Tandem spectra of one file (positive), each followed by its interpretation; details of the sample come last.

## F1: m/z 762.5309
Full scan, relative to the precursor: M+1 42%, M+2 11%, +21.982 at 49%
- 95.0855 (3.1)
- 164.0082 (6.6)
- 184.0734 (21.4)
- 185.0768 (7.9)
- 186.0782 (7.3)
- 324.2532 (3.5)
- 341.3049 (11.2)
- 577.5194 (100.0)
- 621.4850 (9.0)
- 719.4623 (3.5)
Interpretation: phosphatidylserine; PS 34:1; C40H76NO10P; [M+H]+. Eluted at 488 s. Energy setting: 22.5.
Fragment ions: 341.3049 = C21H41O3+; 577.5194 = C37H69O4+; 621.4850 = C34H70O7P+

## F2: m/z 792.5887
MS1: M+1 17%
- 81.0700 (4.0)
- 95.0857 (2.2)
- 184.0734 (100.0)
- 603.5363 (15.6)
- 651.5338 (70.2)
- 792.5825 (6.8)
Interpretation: Level 3: PC O-38:6 | C46H82NO7P | [M+H]+. Sum composition; the individual chains are not resolved. Eluted at 489 s. Energy setting: 22.5.
Fragment ions: 81.0700 = C6H9+; 184.0734 = C5H15NO4P+; 603.5363 = C39H71O4+; 792.5825 = C46H83NO7P+ (precursor)

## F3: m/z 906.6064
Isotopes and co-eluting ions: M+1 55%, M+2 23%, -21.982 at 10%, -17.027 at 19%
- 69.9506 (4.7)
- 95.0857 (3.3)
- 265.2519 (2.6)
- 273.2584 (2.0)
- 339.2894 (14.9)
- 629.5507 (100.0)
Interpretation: phosphatidylinositol; PI 38:3; C47H85O13P; [M+NH4]+. Eluted at 489 s. Energy setting: 22.5.
Fragment ions: 339.2894 = C21H39O3+; 629.5507 = C41H73O4+

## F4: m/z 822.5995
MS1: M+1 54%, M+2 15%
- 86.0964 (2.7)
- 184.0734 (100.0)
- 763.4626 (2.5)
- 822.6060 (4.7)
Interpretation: C47H85NO8P+; most likely C47H84NO8P as [M+H]+. No structure assigned. Likely class: Glycerophospholipids. Confidence 0.92. Eluted at 490 s. Energy setting: 22.5.
Fragment ions: 184.0734 = C5H15NO4P+; 822.6060 = C47H85NO8P+ (precursor)

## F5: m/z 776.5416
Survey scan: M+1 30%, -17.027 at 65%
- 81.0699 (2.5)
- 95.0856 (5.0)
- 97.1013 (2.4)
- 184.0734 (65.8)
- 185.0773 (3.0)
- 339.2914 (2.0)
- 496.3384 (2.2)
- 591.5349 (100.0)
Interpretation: Lipid: PS 35:1 (C41H78NO10P, [M+H]+). Eluted at 491 s. Energy setting: 22.5.
Fragment ions: 95.0856 = C7H11+; 591.5349 = C38H71O4+

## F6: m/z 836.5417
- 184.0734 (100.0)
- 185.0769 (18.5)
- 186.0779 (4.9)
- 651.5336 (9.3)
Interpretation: C46H79NO10P+; most likely C46H78NO10P as [M+H]+. No structure assigned. Confidence 0.96. Eluted at 491 s. Energy setting: 22.5.
Fragment ions: 184.0734 = C5H15NO4P+

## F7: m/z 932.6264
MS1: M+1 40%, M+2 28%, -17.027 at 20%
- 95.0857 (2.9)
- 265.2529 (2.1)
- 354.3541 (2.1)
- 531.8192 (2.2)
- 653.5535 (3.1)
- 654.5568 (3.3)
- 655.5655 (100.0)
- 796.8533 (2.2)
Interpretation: Lipid: PI 40:4 (C49H87O13P, [M+NH4]+). Sum composition; the individual chains are not resolved. Eluted at 492 s. Energy setting: 22.5.
Fragment ions: 655.5655 = C43H75O4+

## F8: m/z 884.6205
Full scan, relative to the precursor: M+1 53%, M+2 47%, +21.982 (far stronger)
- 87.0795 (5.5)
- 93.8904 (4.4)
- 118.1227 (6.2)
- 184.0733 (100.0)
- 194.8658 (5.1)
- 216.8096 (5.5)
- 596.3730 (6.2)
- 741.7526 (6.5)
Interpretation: Level 3: PC 44:9 | C52H86NO8P | [M+H]+. Eluted at 492 s. Energy setting: 22.5.
Fragment ions: 87.0795 = C5H11O+; 118.1227 = C6H16NO+; 184.0733 = C5H15NO4P+; 596.3730 = C32H55NO7P+

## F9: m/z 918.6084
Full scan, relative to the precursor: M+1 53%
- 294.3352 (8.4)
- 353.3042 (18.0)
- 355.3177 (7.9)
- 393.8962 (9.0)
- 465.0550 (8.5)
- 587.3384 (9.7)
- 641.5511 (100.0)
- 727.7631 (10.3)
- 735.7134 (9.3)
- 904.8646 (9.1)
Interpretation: PI 39:4, C48H85O13P, [M+NH4]+; phosphatidylinositol by its class-specific fragments. Sum composition; the individual chains are not resolved. Eluted at 493 s. Energy setting: 22.5.
Fragment ions: 353.3042 = C22H41O3+; 641.5511 = C42H73O4+

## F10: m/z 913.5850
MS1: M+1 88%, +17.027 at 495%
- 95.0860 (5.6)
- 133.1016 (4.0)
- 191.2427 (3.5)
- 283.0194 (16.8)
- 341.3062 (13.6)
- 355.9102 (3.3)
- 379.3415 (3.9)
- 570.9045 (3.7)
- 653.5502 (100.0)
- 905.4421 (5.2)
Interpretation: Lipid PI 40:5 (C49H85O13P, [M+H]+); chains and positions are not fixed. Confidence 0.94. Eluted at 493 s. Energy setting: 22.5.
Fragment ions: 95.0860 = C7H11+; 341.3062 = C21H41O3+

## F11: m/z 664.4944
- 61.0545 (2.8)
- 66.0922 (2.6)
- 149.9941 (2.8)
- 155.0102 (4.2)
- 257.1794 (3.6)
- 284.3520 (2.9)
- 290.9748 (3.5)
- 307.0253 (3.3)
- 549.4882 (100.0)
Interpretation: Composition C35H71NO8P+; not identified further. Likely class: Glycerophospholipids. Confidence 1.00. Eluted at 493 s. Energy setting: 22.5.
Fragment ions: 155.0102 = C3H8O5P+

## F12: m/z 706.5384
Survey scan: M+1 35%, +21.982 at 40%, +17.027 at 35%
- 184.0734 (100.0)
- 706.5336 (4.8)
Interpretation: C38H77NO8P+; most likely C38H76NO8P as [M+H]+. No structure assigned. Confidence 0.97. Eluted at 495 s. Energy setting: 22.5.
Fragment ions: 184.0734 = C5H15NO4P+; 706.5336 = C38H77NO8P+ (precursor)

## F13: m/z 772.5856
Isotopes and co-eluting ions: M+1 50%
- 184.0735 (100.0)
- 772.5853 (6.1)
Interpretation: C43H83NO8P+; most likely C43H82NO8P as [M+H]+. No structure assigned. Confidence 0.96. Eluted at 495 s. Energy setting: 22.5.
Fragment ions: 184.0735 = C5H15NO4P+; 772.5853 = C43H83NO8P+ (precursor)

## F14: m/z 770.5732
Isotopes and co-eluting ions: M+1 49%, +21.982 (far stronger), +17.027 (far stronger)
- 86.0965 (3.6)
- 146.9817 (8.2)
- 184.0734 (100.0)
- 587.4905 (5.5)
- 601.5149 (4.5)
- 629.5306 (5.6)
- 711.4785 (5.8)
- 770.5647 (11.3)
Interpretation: C43H81NO8P+; most likely C43H80NO8P as [M+H]+. No structure assigned. Likely class: Glycerophospholipids. Confidence 0.91. Eluted at 495 s. Energy setting: 22.5.
Fragment ions: 184.0734 = C5H15NO4P+; 770.5647 = C43H81NO8P+ (precursor)

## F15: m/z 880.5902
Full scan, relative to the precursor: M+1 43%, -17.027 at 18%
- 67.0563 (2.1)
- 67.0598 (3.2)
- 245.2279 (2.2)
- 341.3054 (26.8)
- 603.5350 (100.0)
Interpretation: Lipid: PI 36:2 (C45H83O13P, [M+NH4]+). Only the total of carbons and double bonds is known. Eluted at 496 s. Energy setting: 22.5.
Fragment ions: 341.3054 = C21H41O3+; 603.5350 = C39H71O4+

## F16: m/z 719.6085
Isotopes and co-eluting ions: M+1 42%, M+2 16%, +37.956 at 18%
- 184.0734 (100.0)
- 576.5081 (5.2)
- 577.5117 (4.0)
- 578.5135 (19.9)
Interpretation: Lipid: SM 35:0;O2 (C40H83N2O6P, [M+H]+). Eluted at 496 s. Energy setting: 22.5.
Fragment ions: 184.0734 = C5H15NO4P+

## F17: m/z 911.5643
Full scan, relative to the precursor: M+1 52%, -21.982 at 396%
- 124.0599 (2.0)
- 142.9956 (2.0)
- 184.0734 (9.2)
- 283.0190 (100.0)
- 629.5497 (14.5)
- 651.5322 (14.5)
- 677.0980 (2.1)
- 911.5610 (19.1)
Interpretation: Lipid PI 38:3 (C47H85O13P, [M+Na]+); chains and positions are not fixed. Confidence 0.95. Eluted at 497 s. Energy setting: 22.5.
Fragment ions: 283.0190 = C6H13NaO9P+; 911.5610 = C47H85NaO13P+ (precursor)

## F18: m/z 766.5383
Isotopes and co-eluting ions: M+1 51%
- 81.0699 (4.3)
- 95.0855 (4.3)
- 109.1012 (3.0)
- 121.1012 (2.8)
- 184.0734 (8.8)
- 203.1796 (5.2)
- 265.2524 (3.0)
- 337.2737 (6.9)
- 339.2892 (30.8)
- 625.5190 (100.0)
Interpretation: Composition C43H77NO8P+; not identified further. Likely class: Glycerophospholipids. Confidence 1.00. Eluted at 498 s. Energy setting: 22.5.
Fragment ions: 81.0699 = C6H9+; 95.0855 = C7H11+; 184.0734 = C5H15NO4P+; 203.1796 = C15H23+; 337.2737 = C21H37O3+; 339.2892 = C21H39O3+; 625.5190 = C41H69O4+

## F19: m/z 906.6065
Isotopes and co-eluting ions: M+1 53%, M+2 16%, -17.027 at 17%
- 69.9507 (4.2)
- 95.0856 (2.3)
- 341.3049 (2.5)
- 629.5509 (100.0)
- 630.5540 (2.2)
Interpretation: [M+NH4]+ of PI 38:3, C47H85O13P (rule-based lipid annotation). Eluted at 498 s. Energy setting: 22.5.
Fragment ions: 629.5509 = C41H73O4+

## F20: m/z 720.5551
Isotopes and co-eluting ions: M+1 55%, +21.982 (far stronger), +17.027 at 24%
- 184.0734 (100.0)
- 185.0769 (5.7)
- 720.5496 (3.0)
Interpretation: Lipid PC 31:0 (C39H78NO8P, [M+H]+); chains and positions are not fixed. Confidence 0.99. Eluted at 498 s. Energy setting: 22.5.
Fragment ions: 184.0734 = C5H15NO4P+; 720.5496 = C39H79NO8P+ (precursor)

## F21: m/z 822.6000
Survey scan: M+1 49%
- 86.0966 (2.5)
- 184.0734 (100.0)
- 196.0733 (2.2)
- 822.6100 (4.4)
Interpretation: C47H85NO8P+; most likely C47H84NO8P as [M+H]+. No structure assigned. Likely class: Glycerophospholipids. Confidence 0.90. Eluted at 499 s. Energy setting: 22.5.
Fragment ions: 184.0734 = C5H15NO4P+; 822.6100 = C47H85NO8P+ (precursor)

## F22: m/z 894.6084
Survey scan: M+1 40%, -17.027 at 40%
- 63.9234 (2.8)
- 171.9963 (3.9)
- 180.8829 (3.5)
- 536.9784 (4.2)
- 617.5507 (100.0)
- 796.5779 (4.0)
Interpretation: Level 3: PI 37:2 | C46H85O13P | [M+NH4]+. Eluted at 499 s. Energy setting: 22.5.
Fragment ions: 617.5507 = C40H73O4+

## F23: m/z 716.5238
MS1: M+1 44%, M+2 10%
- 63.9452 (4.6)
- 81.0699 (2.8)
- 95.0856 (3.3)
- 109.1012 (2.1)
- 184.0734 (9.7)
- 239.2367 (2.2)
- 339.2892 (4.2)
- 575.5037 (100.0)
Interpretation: Composition C39H75NO8P+; not identified further. Confidence 1.00. Eluted at 500 s. Energy setting: 22.5.
Fragment ions: 184.0734 = C5H15NO4P+; 339.2892 = C21H39O3+; 575.5037 = C37H67O4+

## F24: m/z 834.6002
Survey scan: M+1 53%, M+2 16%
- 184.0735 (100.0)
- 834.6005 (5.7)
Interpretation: C48H85NO8P+; most likely C48H84NO8P as [M+H]+. No structure assigned. Likely class: Glycerophospholipids. Confidence 1.00. Eluted at 500 s. Energy setting: 22.5.
Fragment ions: 184.0735 = C5H15NO4P+; 834.6005 = C48H85NO8P+ (precursor)

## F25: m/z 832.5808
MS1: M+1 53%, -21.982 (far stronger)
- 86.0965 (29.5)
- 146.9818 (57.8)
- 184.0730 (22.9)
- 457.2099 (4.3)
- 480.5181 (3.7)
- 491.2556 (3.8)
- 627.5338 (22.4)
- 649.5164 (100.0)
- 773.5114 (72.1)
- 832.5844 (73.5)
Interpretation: C46H84NNaO8P+; most likely C46H84NO8P as [M+Na]+. No structure assigned. Likely class: Glycerophospholipids. Confidence 0.97. Eluted at 500 s. Energy setting: 22.5.
Fragment ions: 86.0965 = C5H12N+; 146.9818 = C2H5NaO4P+; 773.5114 = C43H75NaO8P+ (C3H9N lost); 832.5844 = C46H84NNaO8P+ (precursor)

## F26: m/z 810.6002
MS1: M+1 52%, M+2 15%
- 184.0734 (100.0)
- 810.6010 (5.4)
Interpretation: Lipid PC 38:4 (C46H84NO8P, [M+H]+); chains and positions are not fixed. Confidence 0.98. Eluted at 501 s. Energy setting: 22.5.
Fragment ions: 184.0734 = C5H15NO4P+; 810.6010 = C46H85NO8P+ (precursor)

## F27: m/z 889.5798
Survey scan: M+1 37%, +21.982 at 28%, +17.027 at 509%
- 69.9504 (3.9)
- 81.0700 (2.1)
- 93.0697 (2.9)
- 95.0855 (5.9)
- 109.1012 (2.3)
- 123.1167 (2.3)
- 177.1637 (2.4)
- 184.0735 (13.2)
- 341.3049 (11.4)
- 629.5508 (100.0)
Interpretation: C47H86O13P+; most likely C47H85O13P as [M+H]+. No structure assigned. Likely class: Glycerophospholipids. Confidence 0.93. Eluted at 501 s. Energy setting: 22.5.
Fragment ions: 95.0855 = C7H11+; 184.0735 = C9H12O4+•; 341.3049 = C21H41O3+; 629.5508 = C41H73O4+

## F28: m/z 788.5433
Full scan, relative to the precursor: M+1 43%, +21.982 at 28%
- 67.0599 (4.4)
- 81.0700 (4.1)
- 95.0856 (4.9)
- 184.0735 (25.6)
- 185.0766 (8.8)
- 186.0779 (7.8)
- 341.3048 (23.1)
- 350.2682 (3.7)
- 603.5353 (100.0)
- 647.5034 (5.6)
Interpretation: phosphatidylserine; PS 36:2; C42H78NO10P; [M+H]+. Eluted at 502 s. Energy setting: 22.5.
Fragment ions: 81.0700 = C6H9+; 95.0856 = C7H11+; 341.3048 = C21H41O3+; 603.5353 = C39H71O4+; 647.5034 = C36H72O7P+

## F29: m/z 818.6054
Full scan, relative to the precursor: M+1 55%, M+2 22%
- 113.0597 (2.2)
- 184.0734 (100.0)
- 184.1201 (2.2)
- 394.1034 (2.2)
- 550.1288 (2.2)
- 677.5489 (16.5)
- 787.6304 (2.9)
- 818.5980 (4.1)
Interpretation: [M+H]+ of PC O-40:7, C48H84NO7P (rule-based lipid annotation). Eluted at 502 s. Energy setting: 22.5.
Fragment ions: 184.0734 = C5H15NO4P+; 818.5980 = C48H85NO7P+ (precursor)

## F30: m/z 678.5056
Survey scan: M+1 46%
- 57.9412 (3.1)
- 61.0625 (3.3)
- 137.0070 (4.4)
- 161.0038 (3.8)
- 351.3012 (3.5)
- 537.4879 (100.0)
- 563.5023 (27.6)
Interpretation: Fragments are those of a phosphatidylethanolamine. Mass fits PE 31:0, C36H72NO8P, as [M+H]+. Only the total of carbons and double bonds is known. Eluted at 504 s. Energy setting: 22.5.
Fragment ions: 537.4879 = C34H65O4+

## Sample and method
Organism: Homo sapiens
Acquired on: Thermo Q Exactive Orbitrap
Study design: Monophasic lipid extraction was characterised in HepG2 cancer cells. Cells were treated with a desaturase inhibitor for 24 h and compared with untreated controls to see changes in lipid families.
Treatment: untreated control
Material: HepG2 cells
Strain: HepG2
Method: Reversed phase; Acquity CSH C18 (100 x 2.1mm, 1.7um)
Time: 24 h
Project: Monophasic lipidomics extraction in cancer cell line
